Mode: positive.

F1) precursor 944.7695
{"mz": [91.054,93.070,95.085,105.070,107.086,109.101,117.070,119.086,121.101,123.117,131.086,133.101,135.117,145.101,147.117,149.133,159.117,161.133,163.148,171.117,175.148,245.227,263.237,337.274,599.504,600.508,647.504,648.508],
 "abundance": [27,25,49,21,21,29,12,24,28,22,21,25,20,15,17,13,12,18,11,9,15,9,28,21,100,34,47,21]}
Lipid: TG 58:10 (C61H98O6, [M+NH4]+). Only the total of carbons and double bonds is known. Elutes at 26.3 min.
Peak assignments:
91.054 C7H7+
93.070 C7H9+
95.085 C7H11+
105.070 C8H9+
107.086 C8H11+
109.101 C8H13+
117.070 C9H9+
119.086 C9H11+
121.101 C9H13+
123.117 C9H15+
131.086 C10H11+
133.101 C10H13+
135.117 C10H15+
145.101 C11H13+
147.117 C11H15+
149.133 C11H17+
159.117 C12H15+
161.133 C12H17+
163.148 C12H19+
171.117 C13H15+
175.148 C13H19+
245.227 C18H29+
263.237 C18H31O+
337.274 C21H37O3+
599.504 C39H67O4+
647.504 C43H67O4+

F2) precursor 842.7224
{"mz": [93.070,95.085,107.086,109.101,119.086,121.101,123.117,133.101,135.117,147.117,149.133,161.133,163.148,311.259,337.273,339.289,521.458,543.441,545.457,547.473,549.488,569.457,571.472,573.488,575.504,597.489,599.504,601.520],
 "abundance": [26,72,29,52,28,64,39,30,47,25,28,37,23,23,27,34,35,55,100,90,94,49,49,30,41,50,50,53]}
[M+NH4]+ of TG 50:5, C53H92O6 (rule-based lipid annotation). Only the total of carbons and double bonds is known. Elutes at 26.3 min.
Peak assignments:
93.070 C7H9+
95.085 C7H11+
107.086 C8H11+
109.101 C8H13+
119.086 C9H11+
121.101 C9H13+
123.117 C9H15+
133.101 C10H13+
135.117 C10H15+
147.117 C11H15+
149.133 C11H17+
161.133 C12H17+
163.148 C12H19+
311.259 C19H35O3+
337.273 C21H37O3+
339.289 C21H39O3+
521.458 C33H61O4+
543.441 C35H59O4+
545.457 C35H61O4+
547.473 C35H63O4+
549.488 C35H65O4+
569.457 C37H61O4+
571.472 C37H63O4+
573.488 C37H65O4+
575.504 C37H67O4+
597.489 C39H65O4+
599.504 C39H67O4+
601.520 C39H69O4+

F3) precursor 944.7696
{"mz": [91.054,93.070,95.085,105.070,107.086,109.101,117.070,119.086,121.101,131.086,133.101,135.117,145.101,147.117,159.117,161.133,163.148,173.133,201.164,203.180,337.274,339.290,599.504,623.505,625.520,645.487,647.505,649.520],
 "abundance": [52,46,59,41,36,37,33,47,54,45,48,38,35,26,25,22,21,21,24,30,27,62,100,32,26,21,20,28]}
triacylglycerol; TG 58:10; C61H98O6; [M+NH4]+. Only the total of carbons and double bonds is known. Elutes at 26.4 min.
Peak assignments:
91.054 C7H7+
93.070 C7H9+
95.085 C7H11+
105.070 C8H9+
107.086 C8H11+
109.101 C8H13+
117.070 C9H9+
119.086 C9H11+
121.101 C9H13+
131.086 C10H11+
133.101 C10H13+
135.117 C10H15+
145.101 C11H13+
147.117 C11H15+
159.117 C12H15+
161.133 C12H17+
163.148 C12H19+
173.133 C13H17+
201.164 C15H21+
203.180 C15H23+
337.274 C21H37O3+
339.290 C21H39O3+
599.504 C39H67O4+
623.505 C41H67O4+
625.520 C41H69O4+
645.487 C43H65O4+
647.505 C43H67O4+
649.520 C43H69O4+

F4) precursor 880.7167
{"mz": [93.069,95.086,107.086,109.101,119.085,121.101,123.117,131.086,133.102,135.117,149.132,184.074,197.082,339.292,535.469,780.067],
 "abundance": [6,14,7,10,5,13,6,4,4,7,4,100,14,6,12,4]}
[M+H]+ of PC O-44:4, C52H98NO7P (rule-based lipid annotation). Elutes at 26.5 min.
Peak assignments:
93.069 C7H9+
95.086 C7H11+
107.086 C8H11+
109.101 C8H13+
119.085 C9H11+
121.101 C9H13+
123.117 C9H15+
131.086 C10H11+
133.102 C10H13+
135.117 C10H15+
184.074 C5H15NO4P+
197.082 C10H13O4+

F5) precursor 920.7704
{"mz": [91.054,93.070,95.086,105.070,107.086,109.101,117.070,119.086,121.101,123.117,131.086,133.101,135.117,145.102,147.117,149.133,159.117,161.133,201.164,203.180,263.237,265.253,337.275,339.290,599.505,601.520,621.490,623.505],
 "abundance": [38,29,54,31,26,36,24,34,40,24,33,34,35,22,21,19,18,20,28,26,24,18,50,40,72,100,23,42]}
Lipid: TG 56:8 (C59H98O6, [M+NH4]+). Elutes at 26.6 min.
Peak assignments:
91.054 C7H7+
93.070 C7H9+
95.086 C7H11+
105.070 C8H9+
107.086 C8H11+
109.101 C8H13+
117.070 C9H9+
119.086 C9H11+
121.101 C9H13+
123.117 C9H15+
131.086 C10H11+
133.101 C10H13+
135.117 C10H15+
145.102 C11H13+
147.117 C11H15+
149.133 C11H17+
159.117 C12H15+
161.133 C12H17+
201.164 C15H21+
203.180 C15H23+
263.237 C18H31O+
265.253 C18H33O+
337.275 C21H37O3+
339.290 C21H39O3+
599.505 C39H67O4+
601.520 C39H69O4+
621.490 C41H65O4+
623.505 C41H67O4+

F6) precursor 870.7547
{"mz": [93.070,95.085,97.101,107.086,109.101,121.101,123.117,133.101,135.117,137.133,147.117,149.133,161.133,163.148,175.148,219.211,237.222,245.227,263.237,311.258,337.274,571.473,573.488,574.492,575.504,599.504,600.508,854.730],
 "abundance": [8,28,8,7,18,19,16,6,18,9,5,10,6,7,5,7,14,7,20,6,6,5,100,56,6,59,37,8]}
Level 3: TG 52:5 | C55H96O6 | [M+NH4]+. Elutes at 26.6 min.
Peak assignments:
93.070 C7H9+
95.085 C7H11+
97.101 C7H13+
107.086 C8H11+
109.101 C8H13+
121.101 C9H13+
123.117 C9H15+
133.101 C10H13+
135.117 C10H15+
137.133 C10H17+
147.117 C11H15+
149.133 C11H17+
161.133 C12H17+
163.148 C12H19+
175.148 C13H19+
219.211 C16H27+
237.222 C16H29O+
245.227 C18H29+
263.237 C18H31O+
311.258 C19H35O3+
337.274 C21H37O3+
571.473 C37H63O4+
573.488 C37H65O4+
575.504 C37H67O4+
599.504 C39H67O4+

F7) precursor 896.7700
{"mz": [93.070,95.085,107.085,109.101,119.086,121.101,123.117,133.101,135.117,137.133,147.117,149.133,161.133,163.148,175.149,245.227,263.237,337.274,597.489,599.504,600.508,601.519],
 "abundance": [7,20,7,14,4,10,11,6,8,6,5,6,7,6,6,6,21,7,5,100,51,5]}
Level 3: TG 54:6 | C57H98O6 | [M+NH4]+. Sum composition; the individual chains are not resolved. Elutes at 26.6 min.
Peak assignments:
93.070 C7H9+
95.085 C7H11+
107.085 C8H11+
109.101 C8H13+
119.086 C9H11+
121.101 C9H13+
123.117 C9H15+
133.101 C10H13+
135.117 C10H15+
137.133 C10H17+
147.117 C11H15+
149.133 C11H17+
161.133 C12H17+
163.148 C12H19+
175.149 C13H19+
245.227 C18H29+
263.237 C18H31O+
337.274 C21H37O3+
597.489 C39H65O4+
599.504 C39H67O4+
601.519 C39H69O4+

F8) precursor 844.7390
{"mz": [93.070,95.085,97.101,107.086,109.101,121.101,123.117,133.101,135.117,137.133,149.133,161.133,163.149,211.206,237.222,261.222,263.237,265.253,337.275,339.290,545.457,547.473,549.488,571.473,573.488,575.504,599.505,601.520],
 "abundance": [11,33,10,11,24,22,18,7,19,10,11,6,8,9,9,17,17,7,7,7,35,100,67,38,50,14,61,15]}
Lipid: TG 50:4 (C53H94O6, [M+NH4]+). Elutes at 26.7 min.
Peak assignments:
93.070 C7H9+
95.085 C7H11+
97.101 C7H13+
107.086 C8H11+
109.101 C8H13+
121.101 C9H13+
123.117 C9H15+
133.101 C10H13+
135.117 C10H15+
137.133 C10H17+
149.133 C11H17+
161.133 C12H17+
163.149 C12H19+
211.206 C14H27O+
237.222 C16H29O+
261.222 C18H29O+
263.237 C18H31O+
265.253 C18H33O+
337.275 C21H37O3+
339.290 C21H39O3+
545.457 C35H61O4+
547.473 C35H63O4+
549.488 C35H65O4+
571.473 C37H63O4+
573.488 C37H65O4+
575.504 C37H67O4+
599.505 C39H67O4+
601.520 C39H69O4+

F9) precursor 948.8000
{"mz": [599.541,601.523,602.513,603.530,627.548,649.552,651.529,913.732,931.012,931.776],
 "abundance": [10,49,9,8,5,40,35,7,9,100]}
Ion formula C61H106NO6+; adduct and structure open. Likely class: Glycerolipids. Elutes at 26.9 min.
Peak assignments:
599.541 C40H71O3+
601.523 C42H67NO+•
602.513 C38H68NO4+
627.548 C45H71O+
931.776 C61H103O6+ (NH3 lost)

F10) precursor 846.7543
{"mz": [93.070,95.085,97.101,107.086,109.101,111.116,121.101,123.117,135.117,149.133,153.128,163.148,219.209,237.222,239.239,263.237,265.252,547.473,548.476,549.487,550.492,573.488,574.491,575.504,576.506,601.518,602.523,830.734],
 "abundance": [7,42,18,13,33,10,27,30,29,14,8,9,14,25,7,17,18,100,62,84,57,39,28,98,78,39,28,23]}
Level 3: TG 50:3 | C53H96O6 | [M+NH4]+. Elutes at 27.0 min.
Peak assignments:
93.070 C7H9+
95.085 C7H11+
97.101 C7H13+
107.086 C8H11+
109.101 C8H13+
111.116 C8H15+
121.101 C9H13+
123.117 C9H15+
135.117 C10H15+
149.133 C11H17+
153.128 C10H17O+
163.148 C12H19+
237.222 C16H29O+
263.237 C18H31O+
265.252 C18H33O+
547.473 C35H63O4+
549.487 C35H65O4+
573.488 C37H65O4+
575.504 C37H67O4+
601.518 C39H69O4+
830.734 C53H98O6+•

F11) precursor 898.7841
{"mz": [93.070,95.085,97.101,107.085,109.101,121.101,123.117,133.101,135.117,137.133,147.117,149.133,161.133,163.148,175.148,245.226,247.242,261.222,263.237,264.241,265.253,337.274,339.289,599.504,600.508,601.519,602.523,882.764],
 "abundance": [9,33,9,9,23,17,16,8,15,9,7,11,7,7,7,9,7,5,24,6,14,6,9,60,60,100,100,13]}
Lipid: TG 54:5 (C57H100O6, [M+NH4]+). Elutes at 27.1 min.
Peak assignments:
93.070 C7H9+
95.085 C7H11+
97.101 C7H13+
107.085 C8H11+
109.101 C8H13+
121.101 C9H13+
123.117 C9H15+
133.101 C10H13+
135.117 C10H15+
137.133 C10H17+
147.117 C11H15+
149.133 C11H17+
161.133 C12H17+
163.148 C12H19+
175.148 C13H19+
245.226 C18H29+
247.242 C18H31+
261.222 C18H29O+
263.237 C18H31O+
265.253 C18H33O+
337.274 C21H37O3+
339.289 C21H39O3+
599.504 C39H67O4+
601.519 C39H69O4+
882.764 C57H102O6+•

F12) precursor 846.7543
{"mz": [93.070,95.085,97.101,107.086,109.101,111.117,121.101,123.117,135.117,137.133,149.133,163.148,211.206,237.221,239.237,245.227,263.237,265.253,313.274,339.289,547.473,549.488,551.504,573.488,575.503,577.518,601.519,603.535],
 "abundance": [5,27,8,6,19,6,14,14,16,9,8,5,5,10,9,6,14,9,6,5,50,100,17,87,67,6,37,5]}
Level 3: TG 50:3 | C53H96O6 | [M+NH4]+. Sum composition; the individual chains are not resolved. Elutes at 27.2 min.
Peak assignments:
93.070 C7H9+
95.085 C7H11+
97.101 C7H13+
107.086 C8H11+
109.101 C8H13+
111.117 C8H15+
121.101 C9H13+
123.117 C9H15+
135.117 C10H15+
137.133 C10H17+
149.133 C11H17+
163.148 C12H19+
211.206 C14H27O+
237.221 C16H29O+
239.237 C16H31O+
245.227 C18H29+
263.237 C18H31O+
265.253 C18H33O+
313.274 C19H37O3+
339.289 C21H39O3+
547.473 C35H63O4+
549.488 C35H65O4+
551.504 C35H67O4+
573.488 C37H65O4+
575.503 C37H67O4+
577.518 C37H69O4+
601.519 C39H69O4+
603.535 C39H71O4+

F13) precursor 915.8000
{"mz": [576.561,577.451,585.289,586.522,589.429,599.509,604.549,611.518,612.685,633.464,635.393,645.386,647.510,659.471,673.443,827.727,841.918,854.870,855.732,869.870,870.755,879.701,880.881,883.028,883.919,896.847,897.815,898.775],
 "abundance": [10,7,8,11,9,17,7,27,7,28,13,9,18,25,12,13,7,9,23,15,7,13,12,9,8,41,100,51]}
Unassigned. Elutes at 27.2 min.

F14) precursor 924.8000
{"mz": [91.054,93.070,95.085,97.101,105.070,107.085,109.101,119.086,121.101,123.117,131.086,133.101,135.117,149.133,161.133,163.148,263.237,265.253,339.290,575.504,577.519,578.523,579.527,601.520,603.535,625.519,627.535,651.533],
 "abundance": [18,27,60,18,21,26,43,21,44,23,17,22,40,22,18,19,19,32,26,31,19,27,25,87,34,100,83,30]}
[M+NH4]+ of TG 56:6, C59H102O6 (rule-based lipid annotation). Elutes at 27.3 min.
Peak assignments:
91.054 C7H7+
93.070 C7H9+
95.085 C7H11+
97.101 C7H13+
105.070 C8H9+
107.085 C8H11+
109.101 C8H13+
119.086 C9H11+
121.101 C9H13+
123.117 C9H15+
131.086 C10H11+
133.101 C10H13+
135.117 C10H15+
149.133 C11H17+
161.133 C12H17+
163.148 C12H19+
263.237 C18H31O+
265.253 C18H33O+
339.290 C21H39O3+
575.504 C37H67O4+
577.519 C37H69O4+
601.520 C39H69O4+
603.535 C39H71O4+
625.519 C41H69O4+
627.535 C41H71O4+
651.533 C43H71O4+

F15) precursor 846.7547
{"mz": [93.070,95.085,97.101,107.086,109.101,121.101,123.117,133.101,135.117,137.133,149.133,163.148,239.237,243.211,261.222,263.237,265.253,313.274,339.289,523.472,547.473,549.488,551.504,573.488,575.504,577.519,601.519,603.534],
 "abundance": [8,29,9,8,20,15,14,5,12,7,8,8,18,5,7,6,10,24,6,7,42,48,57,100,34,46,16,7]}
triacylglycerol; TG 50:3; C53H96O6; [M+NH4]+. Sum composition; the individual chains are not resolved. Elutes at 27.3 min.
Peak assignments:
93.070 C7H9+
95.085 C7H11+
97.101 C7H13+
107.086 C8H11+
109.101 C8H13+
121.101 C9H13+
123.117 C9H15+
133.101 C10H13+
135.117 C10H15+
137.133 C10H17+
149.133 C11H17+
163.148 C12H19+
239.237 C16H31O+
243.211 C18H27+
261.222 C18H29O+
263.237 C18H31O+
265.253 C18H33O+
313.274 C19H37O3+
339.289 C21H39O3+
523.472 C33H63O4+
547.473 C35H63O4+
549.488 C35H65O4+
551.504 C35H67O4+
573.488 C37H65O4+
575.504 C37H67O4+
577.519 C37H69O4+
601.519 C39H69O4+
603.534 C39H71O4+

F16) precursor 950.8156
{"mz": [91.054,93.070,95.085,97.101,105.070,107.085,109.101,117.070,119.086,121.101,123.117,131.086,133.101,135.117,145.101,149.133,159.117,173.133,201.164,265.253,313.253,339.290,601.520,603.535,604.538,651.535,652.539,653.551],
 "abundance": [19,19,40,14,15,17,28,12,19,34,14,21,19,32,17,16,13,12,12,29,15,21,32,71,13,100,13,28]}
Level 3: TG 58:7 | C61H104O6 | [M+NH4]+. Elutes at 27.4 min.
Peak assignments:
91.054 C7H7+
93.070 C7H9+
95.085 C7H11+
97.101 C7H13+
105.070 C8H9+
107.085 C8H11+
109.101 C8H13+
117.070 C9H9+
119.086 C9H11+
121.101 C9H13+
123.117 C9H15+
131.086 C10H11+
133.101 C10H13+
135.117 C10H15+
145.101 C11H13+
149.133 C11H17+
159.117 C12H15+
173.133 C13H17+
201.164 C15H21+
265.253 C18H33O+
313.253 C22H33O+
339.290 C21H39O3+
601.520 C39H69O4+
603.535 C39H71O4+
651.535 C43H71O4+
653.551 C43H73O4+

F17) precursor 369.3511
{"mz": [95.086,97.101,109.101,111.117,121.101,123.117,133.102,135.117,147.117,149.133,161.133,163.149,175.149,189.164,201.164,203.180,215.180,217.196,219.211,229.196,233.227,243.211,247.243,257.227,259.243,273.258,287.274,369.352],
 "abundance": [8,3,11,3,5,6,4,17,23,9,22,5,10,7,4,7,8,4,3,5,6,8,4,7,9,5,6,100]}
Ion formula C27H45+; adduct and structure open. Likely class: Steroids and steroid derivatives. Elutes at 27.4 min.
Peak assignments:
95.086 C7H11+
97.101 C7H13+
109.101 C8H13+
111.117 C8H15+
121.101 C9H13+
123.117 C9H15+
133.102 C10H13+
135.117 C10H15+
147.117 C11H15+
149.133 C11H17+
161.133 C12H17+
163.149 C12H19+
175.149 C13H19+
189.164 C14H21+
201.164 C15H21+
203.180 C15H23+
215.180 C16H23+
217.196 C16H25+
219.211 C16H27+
229.196 C17H25+
233.227 C17H29+
243.211 C18H27+
247.243 C18H31+
257.227 C19H29+
259.243 C19H31+
273.258 C20H33+ (C7H12 lost)
287.274 C21H35+ (C6H10 lost)
369.352 C27H45+ precursor

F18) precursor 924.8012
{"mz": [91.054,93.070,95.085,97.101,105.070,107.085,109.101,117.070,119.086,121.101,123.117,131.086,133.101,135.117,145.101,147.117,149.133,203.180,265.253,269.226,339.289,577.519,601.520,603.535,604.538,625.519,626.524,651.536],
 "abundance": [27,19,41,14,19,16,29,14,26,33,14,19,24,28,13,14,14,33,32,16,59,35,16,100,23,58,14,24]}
Level 3: TG 56:6 | C59H102O6 | [M+NH4]+. Elutes at 27.4 min.
Peak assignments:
91.054 C7H7+
93.070 C7H9+
95.085 C7H11+
97.101 C7H13+
105.070 C8H9+
107.085 C8H11+
109.101 C8H13+
117.070 C9H9+
119.086 C9H11+
121.101 C9H13+
123.117 C9H15+
131.086 C10H11+
133.101 C10H13+
135.117 C10H15+
145.101 C11H13+
147.117 C11H15+
149.133 C11H17+
203.180 C15H23+
265.253 C18H33O+
269.226 C20H29+
339.289 C21H39O3+
577.519 C37H69O4+
601.520 C39H69O4+
603.535 C39H71O4+
625.519 C41H69O4+
651.536 C43H71O4+

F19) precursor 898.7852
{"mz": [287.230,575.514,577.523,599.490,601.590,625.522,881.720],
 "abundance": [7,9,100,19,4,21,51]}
Ion formula C57H104NO6+; adduct and structure open. Likely class: Glycerolipids. Elutes at 27.4 min.
Peak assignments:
577.523 C40H67NO+•
599.490 C38H65NO4+•
601.590 C41H77O2+
625.522 C41H69O4+

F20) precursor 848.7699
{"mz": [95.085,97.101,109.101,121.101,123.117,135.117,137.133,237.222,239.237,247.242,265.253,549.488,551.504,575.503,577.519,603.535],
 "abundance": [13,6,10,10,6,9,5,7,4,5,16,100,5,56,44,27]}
[M+NH4]+ of TG 50:2, C53H98O6 (rule-based lipid annotation). Only the total of carbons and double bonds is known. Elutes at 27.5 min.
Peak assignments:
95.085 C7H11+
97.101 C7H13+
109.101 C8H13+
121.101 C9H13+
123.117 C9H15+
135.117 C10H15+
137.133 C10H17+
237.222 C16H29O+
239.237 C16H31O+
247.242 C18H31+
265.253 C18H33O+
549.488 C35H65O4+
551.504 C35H67O4+
575.503 C37H67O4+
577.519 C37H69O4+
603.535 C39H71O4+

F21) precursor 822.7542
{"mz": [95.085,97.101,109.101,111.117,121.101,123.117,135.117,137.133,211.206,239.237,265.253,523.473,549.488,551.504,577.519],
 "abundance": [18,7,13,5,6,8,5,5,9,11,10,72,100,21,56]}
triacylglycerol; TG 48:1; C51H96O6; [M+NH4]+. Elutes at 27.5 min.
Peak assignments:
95.085 C7H11+
97.101 C7H13+
109.101 C8H13+
111.117 C8H15+
121.101 C9H13+
123.117 C9H15+
135.117 C10H15+
137.133 C10H17+
211.206 C14H27O+
239.237 C16H31O+
265.253 C18H33O+
523.473 C33H63O4+
549.488 C35H65O4+
551.504 C35H67O4+
577.519 C37H69O4+

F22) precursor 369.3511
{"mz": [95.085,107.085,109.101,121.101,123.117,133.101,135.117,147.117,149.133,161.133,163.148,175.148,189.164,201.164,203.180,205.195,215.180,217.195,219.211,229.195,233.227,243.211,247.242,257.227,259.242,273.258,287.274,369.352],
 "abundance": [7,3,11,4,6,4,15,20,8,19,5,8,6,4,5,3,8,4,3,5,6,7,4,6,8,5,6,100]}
Ion formula C27H45+; adduct and structure open. Likely class: Steroids and steroid derivatives. Elutes at 27.5 min.
Peak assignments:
95.085 C7H11+
107.085 C8H11+
109.101 C8H13+
121.101 C9H13+
123.117 C9H15+
133.101 C10H13+
135.117 C10H15+
147.117 C11H15+
149.133 C11H17+
161.133 C12H17+
163.148 C12H19+
175.148 C13H19+
189.164 C14H21+
201.164 C15H21+
203.180 C15H23+
205.195 C15H25+
215.180 C16H23+
217.195 C16H25+
219.211 C16H27+
229.195 C17H25+
233.227 C17H29+
243.211 C18H27+
247.242 C18H31+
257.227 C19H29+
259.242 C19H31+
273.258 C20H33+ (C7H12 lost)
287.274 C21H35+ (C6H10 lost)
369.352 C27H45+ precursor

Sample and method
Species: Homo sapiens
Instrument: LTQ Velos ETD
Method: LC-MS/MS lipidomics positive mode
Material: blood plasma
Clinical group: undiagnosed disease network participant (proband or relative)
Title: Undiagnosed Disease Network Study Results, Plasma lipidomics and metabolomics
